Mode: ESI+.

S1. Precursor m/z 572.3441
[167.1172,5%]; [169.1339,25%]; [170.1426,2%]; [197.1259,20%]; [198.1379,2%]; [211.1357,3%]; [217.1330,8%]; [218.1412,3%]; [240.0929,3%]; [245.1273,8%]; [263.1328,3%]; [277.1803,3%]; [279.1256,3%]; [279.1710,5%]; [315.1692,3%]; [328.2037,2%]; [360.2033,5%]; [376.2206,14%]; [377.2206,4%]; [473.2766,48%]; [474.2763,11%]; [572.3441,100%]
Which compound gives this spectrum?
Likely formula C30H45N5O6 ([M+H]+, ion C30H46N5O6+). Likely class: Polypeptides. Retention time: 200 s.
Possible structures for C30H45N5O6 [M+H]+ (probability): CC(C)CC(NC(=O)C(Cc1ccccc1)NC(=O)C1CCCN1C(=O)C1CCCN1C(=O)C(N)C(C)C)C(=O)O, p=45%; CCC(C)C(NC(=O)C(Cc1ccccc1)NC(=O)C1CCCN1C(=O)C1CCCN1C(=O)C(N)C(C)C)C(=O)O (in silico), p=4%; something else, p=51%
Annotated peaks: m/z 572.3441 precursor; m/z 474.2763 C29H36N3O3+ (CH10N2O3 lost); m/z 473.2766 C25H37N4O5+ (C5H9NO lost); m/z 360.2033 C18H26N5O3+; m/z 328.2037 C19H26N3O2+; m/z 315.1692 C18H23N2O3+; m/z 277.1803 C17H25O3+; m/z 263.1328 C9H19N4O5+; m/z 245.1273 C14H17N2O2+; m/z 240.0929 C5H14N5O6+; m/z 217.1330 C13H17N2O+; m/z 169.1339 C9H17N2O+; m/z 167.1172 C9H15N2O+

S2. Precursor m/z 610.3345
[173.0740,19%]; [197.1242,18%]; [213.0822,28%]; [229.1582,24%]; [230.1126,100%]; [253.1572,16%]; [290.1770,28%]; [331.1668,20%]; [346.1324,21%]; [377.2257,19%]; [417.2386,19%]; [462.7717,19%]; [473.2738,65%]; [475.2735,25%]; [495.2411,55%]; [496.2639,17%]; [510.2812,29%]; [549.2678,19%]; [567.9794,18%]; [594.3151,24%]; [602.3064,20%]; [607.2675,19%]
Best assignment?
Unknown. Retention time: 228 s.

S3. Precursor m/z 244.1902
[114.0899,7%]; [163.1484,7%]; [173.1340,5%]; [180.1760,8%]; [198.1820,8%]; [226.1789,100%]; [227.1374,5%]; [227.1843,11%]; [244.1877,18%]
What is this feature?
Likely formula C13H25NO3 ([M+H]+, ion C13H26NO3+). Retention time: 244 s.
Possible structures for C13H25NO3 [M+H]+ (probability): 13-amino-13-oxotridecanoic acid, NC(=O)CCCCCCCCCCCC(=O)O (in silico), p=8%; N-Undecanoylglycine, CCCCCCCCCCC(=O)NCC(=O)O, p=5%; NCCCC(=O)CCCCCCCCC(=O)O (in silico), p=4%; something else, p=83%
Annotated peaks: m/z 244.1877 precursor; m/z 226.1789 C13H24NO2+ (H2O lost); m/z 180.1760 C12H22N+ (CH2O2 + H2O lost); m/z 163.1484 C12H19+ (CH7NO3 lost); m/z 114.0899 C6H12NO+

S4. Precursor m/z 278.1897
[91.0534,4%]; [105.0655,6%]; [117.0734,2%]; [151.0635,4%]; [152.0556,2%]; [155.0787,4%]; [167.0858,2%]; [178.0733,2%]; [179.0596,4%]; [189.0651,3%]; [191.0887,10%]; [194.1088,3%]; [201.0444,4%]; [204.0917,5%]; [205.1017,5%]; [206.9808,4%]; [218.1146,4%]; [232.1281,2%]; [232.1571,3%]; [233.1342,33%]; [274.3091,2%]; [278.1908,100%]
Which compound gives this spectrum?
Composition C20H24N+; not identified further. Retention time: 249 s.
Annotated peaks: m/z 278.1908 precursor; m/z 233.1342 C18H17+ (C2H7N lost); m/z 205.1017 C16H13+ (C4H11N lost); m/z 167.0858 C13H11+; m/z 91.0534 C7H7+

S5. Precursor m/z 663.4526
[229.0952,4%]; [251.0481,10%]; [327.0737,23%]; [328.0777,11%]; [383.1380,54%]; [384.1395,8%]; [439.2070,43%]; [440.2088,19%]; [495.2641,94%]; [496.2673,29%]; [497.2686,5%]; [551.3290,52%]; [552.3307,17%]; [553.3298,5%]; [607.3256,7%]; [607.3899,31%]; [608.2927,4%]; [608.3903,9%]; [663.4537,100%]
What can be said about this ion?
C42H63O4P, seen as [M+H]+. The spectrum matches Tris(2,4-di-tert-butylphenyl)phosphate, CC(C)(C)c1ccc(OP(=O)(Oc2ccc(C(C)(C)C)cc2C(C)(C)C)Oc2ccc(C(C)(C)C)cc2C(C)(C)C)c(C(C)(C)C)c1 (MSI level 2). (Organic phosphoric acids and derivatives). Retention time: 552 s.
Annotated peaks: m/z 663.4537 precursor; m/z 607.3899 C38H56O4P+ (C4H8 lost); m/z 551.3290 C34H48O4P+; m/z 495.2641 C30H40O4P+; m/z 383.1380 C22H24O4P+; m/z 327.0737 C18H16O4P+

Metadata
Sample origin: Staphylococcus aureus
Mass spectrometer: maXis
Extract: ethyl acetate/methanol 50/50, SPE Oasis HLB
Material: bacterial isolate extract
Clinical group: atopic dermatitis
Title: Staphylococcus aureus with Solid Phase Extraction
